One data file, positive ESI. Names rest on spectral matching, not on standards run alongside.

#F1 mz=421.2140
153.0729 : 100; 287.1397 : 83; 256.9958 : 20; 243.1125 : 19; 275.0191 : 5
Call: Unknown. Retention 53 s.

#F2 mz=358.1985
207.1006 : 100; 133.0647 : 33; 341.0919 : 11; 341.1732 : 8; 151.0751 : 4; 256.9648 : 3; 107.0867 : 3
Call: The ion is C21H28NO4+. Likely class: Benzene and substituted derivatives. (p = 0.99). Retention 74 s.
Assigned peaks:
- m/z 133.0647 C9H9O+
- m/z 151.0751 C9H11O2+
- m/z 207.1006 C12H15O3+ (C9H13NO lost)
- m/z 341.1732 C21H25O4+ (NH3 lost)

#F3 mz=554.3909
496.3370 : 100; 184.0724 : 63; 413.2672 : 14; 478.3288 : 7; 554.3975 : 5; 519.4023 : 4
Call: Unassigned. Retention 87 s.

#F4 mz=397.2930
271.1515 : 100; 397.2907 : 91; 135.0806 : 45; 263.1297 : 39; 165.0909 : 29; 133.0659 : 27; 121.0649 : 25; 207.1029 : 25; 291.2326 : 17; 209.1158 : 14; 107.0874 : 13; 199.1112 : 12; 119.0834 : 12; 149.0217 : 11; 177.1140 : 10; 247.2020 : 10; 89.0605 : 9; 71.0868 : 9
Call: Ion C23H41O5+, likely [M+H]+ of C23H40O5; structure open. (p = 0.95). Retention 92 s.
Possible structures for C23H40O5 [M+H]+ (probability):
- 0.30 CCCCCCC(C)(C)c1ccc(OCCOCCOCCOCCO)cc1
- 0.20 nonoxynol 4, CCCCCCCCCc1ccc(OCCOCCOCCOCCO)cc1
- 0.03 CC(C)CCCCCCc1ccc(OCCOCCOCCOCCO)cc1
- 0.47 other
Assigned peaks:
- m/z 121.0649 C8H9O+
- m/z 135.0806 C9H11O+
- m/z 165.0909 C10H13O2+
- m/z 199.1112 C14H15O+ (C9H26O4 lost)
- m/z 209.1158 C12H17O3+ (C11H24O2 lost)
- m/z 271.1515 C14H23O5+ (C9H18 lost)
- m/z 291.2326 C19H31O2+ (C4H10O3 lost)
- m/z 397.2907 C23H41O5+ (precursor)

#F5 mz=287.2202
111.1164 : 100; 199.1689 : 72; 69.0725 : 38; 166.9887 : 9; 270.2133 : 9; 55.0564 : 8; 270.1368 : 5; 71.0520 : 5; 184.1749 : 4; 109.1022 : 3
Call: The ion is C16H31O4+. Another ion of the same compound would help confirm this. (p = 0.93). Retention 99 s.
Assigned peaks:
- m/z 111.1164 C8H15+ (C8H16O4 lost)
- m/z 199.1689 C12H23O2+ (C4H8O2 lost)

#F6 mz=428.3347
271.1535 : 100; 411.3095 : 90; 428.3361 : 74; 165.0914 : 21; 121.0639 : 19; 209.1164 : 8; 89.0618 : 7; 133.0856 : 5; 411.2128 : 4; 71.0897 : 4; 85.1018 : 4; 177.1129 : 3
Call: Ion C24H46NO5+, likely [M+NH4]+ of C24H42O5; structure open. (p = 0.99). Retention 112 s.
Assigned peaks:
- m/z 85.1018 C6H13+
- m/z 121.0639 C8H9O+
- m/z 165.0914 C10H13O2+
- m/z 209.1164 C12H17O3+
- m/z 271.1535 C14H23O5+ (C10H23N lost)
- m/z 411.3095 C24H43O5+ (NH3 lost)
- m/z 428.3361 C24H46NO5+ (precursor)

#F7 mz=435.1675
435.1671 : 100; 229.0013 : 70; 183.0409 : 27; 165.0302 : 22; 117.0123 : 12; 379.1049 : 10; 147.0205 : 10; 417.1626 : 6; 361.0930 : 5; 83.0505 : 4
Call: Ion C19H33O7P2+, likely [M+H]+ of C19H32O7P2; structure open. Likely class: Benzene and substituted derivatives. (p = 0.95). Retention 117 s.
Possible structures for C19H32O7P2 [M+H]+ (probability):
- 0.20 CC(C)(C)c1ccc(OP2OCC(CO)(COP(O)O)CO2)c(C(C)(C)C)c1 (in silico)
- 0.80 other
Assigned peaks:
- m/z 147.0205 C5H8O3P+
- m/z 165.0302 C5H10O4P+
- m/z 229.0013 C5H11O6P2+
- m/z 361.0930 C15H23O6P2+ (C4H10O lost)
- m/z 379.1049 C15H25O7P2+ (C4H8 lost)
- m/z 435.1671 C19H33O7P2+ (precursor)

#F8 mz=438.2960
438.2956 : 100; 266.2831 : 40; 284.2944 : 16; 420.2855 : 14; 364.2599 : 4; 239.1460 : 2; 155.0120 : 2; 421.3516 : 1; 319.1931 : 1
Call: [M+H]+ of LPE O-16:1, C21H44NO6P; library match, given at the level the spectrum supports. Double-bond position and branching are not determined. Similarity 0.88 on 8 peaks. Retention 123 s.
Assigned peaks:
- m/z 266.2831 C18H36N+ (C3H9O6P lost)
- m/z 284.2944 C18H38NO+ (C3H7O5P lost)
- m/z 364.2599 C18H39NO4P+ (C3H6O2 lost)
- m/z 420.2855 C21H43NO5P+ (H2O lost)
- m/z 438.2956 C21H45NO6P+ (precursor)

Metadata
Sample origin: Homo sapiens
Sample: material: plasma; clinical group: control
Dataset: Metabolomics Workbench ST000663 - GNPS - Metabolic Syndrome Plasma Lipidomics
